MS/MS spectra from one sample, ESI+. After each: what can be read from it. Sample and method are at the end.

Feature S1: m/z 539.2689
- MINOR [<5%]: 83.0502, 174.0870, 188.0817, 191.0608, 199.0989, 219.0561, 304.1398, 319.1219, 345.1011, 477.2419
- INTERMEDIATE [5-25%]: 89.0611 [C4H9O2+], 103.0768 [C5H11O2+], 111.0445 [C6H7O2+], 129.0563 [C6H9O3+], 156.0739, 218.1135, 232.0734, 261.1328 [C12H21O6+], 330.1474, 389.1861 [C18H29O9+ loss of C6H14O4], 393.1017, 434.2180, 468.1923
- DOMINANT [>25%]: 155.0703, 173.0808, 217.1071, 433.2063 [C20H33O10+ loss of C4H10O3], 467.1802 [C19H31O13+ loss of C5H12]
Call: C24H43O13+; most likely C24H42O13 as [M+H]+. No structure assigned. Class: Carboxylic acids and derivatives. (p = 0.92). Eluted at 3.6 min.

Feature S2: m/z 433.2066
- MINOR [<5%]: 101.0600, 113.0598, 127.0755 [C7H11O2+], 129.0547 [C6H9O3+], 174.0841, 261.1331
- INTERMEDIATE [5-25%]: 83.0497 [C5H7O+], 111.0443 [C6H7O2+], 156.0736, 173.0808, 217.1069, 389.1803 [C18H29O9+ loss of C2H4O]
- DOMINANT [>25%]: 155.0702, 433.2065 [C20H33O10+ (precursor)]
Call: Ion formula C20H33O10+; adduct and structure open. Class: Carboxylic acids and derivatives. Possibly formed in the source. (p = 0.94). Eluted at 3.5 min.

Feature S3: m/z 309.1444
- MINOR [<5%]: 103.0757, 106.0654 [C7H8N+], 124.0757, 146.0963, 155.0701, 161.1071, 205.1013, 215.0810
- INTERMEDIATE [5-25%]: 121.0762 [C7H9N2+ loss of C8H12O5], 147.0552 [C8H7N2O+ loss of C7H14O4], 149.0709 [C8H9N2O+ loss of C7H12O4], 163.1228 [C10H15N2+ loss of C5H6O5], 176.0536, 187.0863 [C11H11N2O+ loss of C4H10O4], 189.1021 [C11H13N2O+ loss of C4H8O4], 194.0641, 207.1126 [C11H15N2O2+ loss of C4H6O3], 233.0918 [C12H13N2O3+ loss of C3H8O2], 252.1055
- DOMINANT [>25%]: 175.0501 [C9H7N2O2+ loss of C6H14O3], 193.0607 [C9H9N2O3+ loss of C6H12O2], 251.1023 [C12H15N2O4+ loss of C3H6O]
Call: C15H21N2O5+; most likely C15H20N2O5 as [M+H]+. No structure assigned. (p = 0.92). Eluted at 3.6 min.

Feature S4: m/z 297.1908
- MINOR [<5%]: 87.0445, 90.0634, 108.0811, 134.0893, 207.0538, 233.0696, 251.0799, 297.1906 [C13H29O7+ (precursor)]
- INTERMEDIATE [5-25%]: 104.0790, 147.1015 [C7H15O3+ loss of C6H14O4], 177.1120 [C8H17O4+ loss of C5H12O3], 277.1299
- DOMINANT [>25%]: 89.0602 [C4H9O2+], 103.0757 [C5H11O2+ loss of C8H18O5], 133.0859
Call: C13H29O7+; most likely C13H28O7 as [M+H]+. No structure assigned. Class: Organooxygen compounds. (p = 0.99). Eluted at 3.6 min.
Chance of each structure for C13H28O7 [M+H]+: hexaethylene glycol monomethyl ether, COCCOCCOCCOCCOCCOCCO: 56%; other: 44%

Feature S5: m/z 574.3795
- MINOR [<5%]: 88.0479, 130.0945, 131.0704, 148.1048, 177.1119 [C8H17O4+]
- INTERMEDIATE [5-25%]: 104.0790, 117.0912 [C6H13O2+], 133.0859, 173.1171 [C9H17O3+], 574.3795 [C26H56NO12+ (precursor)]
- DOMINANT [>25%]: 85.0653 [C5H9O+], 87.0446 [C4H7O2+], 89.0602 [C4H9O2+], 103.0757 [C5H11O2+], 129.0911 [C7H13O2+], 147.1015 [C7H15O3+]
Call: C26H56NO12+; most likely C26H52O12 as [M+NH4]+. No structure assigned. Class: Organooxygen compounds. (p = 0.95). Eluted at 3.5 min.
Chance of each structure for C26H52O12 [M+NH4]+: C=CCOCCOCCOCCOCCOCCOCCOCCOCCOCCOCCOCCOC: 50%; COCCOCCOCCOCCOCCOCCOCCOCCOCCOCCOC1CCCCO1: 6%; COCCOCCOCCOCCOCCOCCOCCOCCOCCOCCC(=O)OC(C)(C)C: 5%; other: 39%

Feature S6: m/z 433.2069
- MINOR [<5%]: 101.0601, 113.0599, 127.0755 [C7H11O2+], 218.1101, 261.1330, 345.1543
- INTERMEDIATE [5-25%]: 83.0497 [C5H7O+], 111.0443 [C6H7O2+], 129.0547 [C6H9O3+], 156.0736, 173.0808, 217.1069, 362.1221, 389.1803 [C18H29O9+ loss of C2H4O]
- DOMINANT [>25%]: 155.0702, 433.2064 [C20H33O10+ (precursor)]
Call: Ion formula C20H33O10+; adduct and structure open. Class: Carboxylic acids and derivatives. Possibly formed in the source. (p = 0.94). Eluted at 3.6 min.

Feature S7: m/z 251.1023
- MINOR [<5%]: 89.0601, 103.0757, 124.0758 [C7H10NO+ loss of C5H5NO3], 144.0807, 146.0963, 150.0550, 150.0742, 161.1072 [C10H13N2+ loss of C2H2O4], 165.0656, 166.0736, 208.1159, 215.0811 [C12H11N2O2+ loss of 2 H2O], 233.0918 [C12H13N2O3+ loss of H2O]
- INTERMEDIATE [5-25%]: 106.0654 [C7H8N+ loss of C5H7NO4], 121.0762 [C7H9N2+ loss of C5H6O4], 147.0552 [C8H7N2O+ loss of C4H8O3], 149.0709 [C8H9N2O+ loss of C4H6O3], 163.1228 [C10H15N2+ loss of C2O4], 176.0536, 187.0864 [C11H11N2O+ loss of CH2O2 + H2O], 189.1022 [C11H13N2O+ loss of CH2O3], 194.0642, 207.1125 [C11H15N2O2+ loss of CO2]
- DOMINANT [>25%]: 175.0501 [C9H7N2O2+ loss of C3H8O2], 193.0607 [C9H9N2O3+ loss of C3H6O], 251.1024 [C12H15N2O4+ (precursor)]
Call: Ion formula C12H15N2O4+; adduct and structure open. (p = 1.00). Eluted at 3.5 min.

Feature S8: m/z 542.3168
- MINOR [<5%]: 87.0446 [C4H7O2+], 109.0650, 127.0753, 177.1119, 218.1099, 306.1624, 437.2381 [C20H37O10+ loss of C4H11NO2]
- INTERMEDIATE [5-25%]: 83.0497 [C5H7O+], 101.0601 [C5H9O2+], 111.0444 [C6H7O2+], 129.0547 [C6H9O3+], 133.0860, 137.0597 [C8H9O2+], 156.0735, 174.0842, 199.0963 [C10H15O4+], 262.1364, 305.1592 [C14H25O7+], 349.1858 [C16H29O8+ loss of C8H19NO4], 393.2116 [C18H33O9+ loss of C6H15NO3], 525.2902 [C24H45O12+ loss of NH3], 526.2930, 542.3174 [C24H48NO12+ (precursor)]
- DOMINANT [>25%]: 89.0602 [C4H9O2+], 155.0702, 173.0808, 217.1069, 261.1331 [C12H21O6+]
Call: C24H48NO12+; most likely C24H44O12 as [M+NH4]+. No structure assigned. Class: Carboxylic acids and derivatives. (p = 0.93). Eluted at 3.6 min.

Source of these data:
Organism or sample type: Homo sapiens
Acquired on: Q Exactive
Study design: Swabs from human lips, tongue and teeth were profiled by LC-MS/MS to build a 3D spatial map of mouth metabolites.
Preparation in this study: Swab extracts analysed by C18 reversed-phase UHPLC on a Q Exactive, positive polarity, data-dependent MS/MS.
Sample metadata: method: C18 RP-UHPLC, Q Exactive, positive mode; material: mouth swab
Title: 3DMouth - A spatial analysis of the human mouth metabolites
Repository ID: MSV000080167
